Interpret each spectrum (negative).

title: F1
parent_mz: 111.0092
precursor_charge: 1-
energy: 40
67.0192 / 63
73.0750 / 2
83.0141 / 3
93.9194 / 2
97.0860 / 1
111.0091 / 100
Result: Likely formula C5H4O3 ([M-H]-, ion C5H3O3-). Eluted at 65 s.
Possible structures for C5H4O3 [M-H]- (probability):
  14% 3-Furoic acid, O=C(O)c1ccoc1
  6% Itaconic anhydride, C=C1CC(=O)OC1=O
  5% 5-oxo-2H-furan-3-carbaldehyde, O=CC1=CC(=O)OC1
  3% 2-Furoic acid, O=C(O)c1ccco1
  72% none of these
Peak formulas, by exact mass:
  m/z 67.0192 C4H3O- (loss of CO2)
  m/z 83.0141 C4H3O2- (loss of CO)
  m/z 111.0091 C5H3O3- precursor

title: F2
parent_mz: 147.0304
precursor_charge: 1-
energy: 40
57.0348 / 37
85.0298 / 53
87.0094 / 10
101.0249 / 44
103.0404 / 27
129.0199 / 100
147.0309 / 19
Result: The ion is C5H7O5-. Eluted at 66 s.
Peak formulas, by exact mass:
  m/z 57.0348 C3H5O- (loss of C2H2O4)
  m/z 85.0298 C4H5O2- (loss of CH2O3)
  m/z 87.0094 C3H3O3- (loss of C2H4O2)
  m/z 101.0249 C4H5O3- (loss of CH2O2)
  m/z 103.0404 C4H7O3- (loss of CO2)
  m/z 129.0199 C5H5O4- (loss of H2O)
  m/z 147.0309 C5H7O5- precursor

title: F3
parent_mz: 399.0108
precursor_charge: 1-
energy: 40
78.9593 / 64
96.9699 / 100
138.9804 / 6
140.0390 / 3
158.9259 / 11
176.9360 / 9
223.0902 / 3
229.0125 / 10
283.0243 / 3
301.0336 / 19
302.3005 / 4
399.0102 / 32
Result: Likely formula C8H18O14P2 ([M-H]-, ion C8H17O14P2-). Eluted at 62 s.
Possible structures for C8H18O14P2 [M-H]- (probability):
  19% O=C(C(O)C(O)COP(=O)(O)O)C(O)C(O)C(O)COP(=O)(O)O (in silico)
  4% O=P(O)(O)OCC(O)C(O)C1OC(OP(=O)(O)O)C(O)C(O)C1O
  77% none of these
Peak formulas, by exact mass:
  m/z 78.9593 O3P-
  m/z 96.9699 H2O4P-
  m/z 138.9804 C2H4O5P-
  m/z 229.0125 C5H10O8P-
  m/z 301.0336 C8H14O10P- (loss of H3PO4)
  m/z 399.0102 C8H17O14P2- precursor

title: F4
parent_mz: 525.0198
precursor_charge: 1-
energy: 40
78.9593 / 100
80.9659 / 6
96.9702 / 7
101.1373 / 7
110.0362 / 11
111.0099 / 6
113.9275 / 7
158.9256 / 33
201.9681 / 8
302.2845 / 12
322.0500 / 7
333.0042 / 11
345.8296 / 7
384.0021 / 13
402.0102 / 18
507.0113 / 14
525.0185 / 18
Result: Likely formula C11H21N4O14P3 ([M-H]-, ion C11H20N4O14P3-). Likely class: Pyrimidine nucleotides. Eluted at 66 s.
Possible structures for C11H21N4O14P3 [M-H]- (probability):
  20% NCCOP(=O)(O)OP(=O)(O)OP(=O)(O)OCC1OC(n2ccc(N)nc2=O)C(O)C1O (in silico)
  4% NCCOP(=O)(OCC1OC(n2ccc(N)nc2=O)C(O)C1O)OP(=O)(O)OP(=O)(O)O (in silico)
  76% none of these
Peak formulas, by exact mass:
  m/z 78.9593 O3P-
  m/z 96.9702 H2O4P-
  m/z 110.0362 C4H4N3O-
  m/z 111.0099 C5H3O3-
  m/z 201.9681 C2H6NO6P2-
  m/z 333.0042 C3H16N2O10P3-
  m/z 384.0021 C9H12N3O10P2-
  m/z 507.0113 C11H18N4O13P3- (loss of H2O)
  m/z 525.0185 C11H20N4O14P3- precursor

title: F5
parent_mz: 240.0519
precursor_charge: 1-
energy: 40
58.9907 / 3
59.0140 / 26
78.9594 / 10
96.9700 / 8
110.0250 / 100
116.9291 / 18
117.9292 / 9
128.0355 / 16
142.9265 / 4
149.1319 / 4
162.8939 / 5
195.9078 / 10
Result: The ion is C10H10NO6-. Eluted at 63 s.
Peak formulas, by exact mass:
  m/z 59.0140 C2H3O2-
  m/z 110.0250 C5H4NO2-
  m/z 128.0355 C5H6NO3-

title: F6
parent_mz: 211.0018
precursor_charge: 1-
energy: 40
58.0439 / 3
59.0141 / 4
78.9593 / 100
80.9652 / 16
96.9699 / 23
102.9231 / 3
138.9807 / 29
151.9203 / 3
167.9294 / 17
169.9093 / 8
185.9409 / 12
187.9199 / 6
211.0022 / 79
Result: Likely formula C5H9O7P ([M-H]-, ion C5H8O7P-). Eluted at 65 s.
Peak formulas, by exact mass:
  m/z 59.0141 C2H3O2-
  m/z 78.9593 O3P-
  m/z 96.9699 H2O4P-
  m/z 138.9807 C2H4O5P- (loss of C3H4O2)
  m/z 211.0022 C5H8O7P- precursor

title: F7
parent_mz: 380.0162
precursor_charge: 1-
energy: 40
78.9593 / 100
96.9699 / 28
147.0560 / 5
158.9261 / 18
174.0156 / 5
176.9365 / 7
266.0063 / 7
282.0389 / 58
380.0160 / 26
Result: The ion is C8H16NO12P2-. Eluted at 65 s.
Peak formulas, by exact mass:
  m/z 78.9593 O3P-
  m/z 96.9699 H2O4P-
  m/z 282.0389 C8H13NO8P- (loss of H3PO4)
  m/z 380.0160 C8H16NO12P2- precursor

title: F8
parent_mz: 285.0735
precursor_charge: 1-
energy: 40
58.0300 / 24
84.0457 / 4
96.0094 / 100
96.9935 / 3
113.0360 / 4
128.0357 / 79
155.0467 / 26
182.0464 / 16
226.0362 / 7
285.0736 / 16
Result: The ion is C11H13N2O7-. Eluted at 64 s.
Peak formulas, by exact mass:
  m/z 58.0300 C2H4NO-
  m/z 84.0457 C4H6NO-
  m/z 96.0094 C4H2NO2-
  m/z 128.0357 C5H6NO3-
  m/z 155.0467 C6H7N2O3-
  m/z 182.0464 C8H8NO4-
  m/z 226.0362 C9H8NO6- (loss of C2H5NO)
  m/z 285.0736 C11H13N2O7- precursor

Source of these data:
Source: Mus musculus
Mass spectrometer: Thermo Q Exactive HF hybrid Orbitrap
Preparation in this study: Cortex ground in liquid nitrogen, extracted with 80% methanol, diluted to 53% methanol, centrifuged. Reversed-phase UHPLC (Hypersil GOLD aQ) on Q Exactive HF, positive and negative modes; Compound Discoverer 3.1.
Study design: Metabolomics of the anterior cingulate cortex of two autism mouse models (Shank3b knockout and FMR1 knockout) compared with their wild-type controls. The design has four mice per genotype plus pooled QC runs.
Run details: strain: C57 (wild-type control for Shank3b); material: anterior cingulate cortex; genotype: wild type; treatment: WT
Data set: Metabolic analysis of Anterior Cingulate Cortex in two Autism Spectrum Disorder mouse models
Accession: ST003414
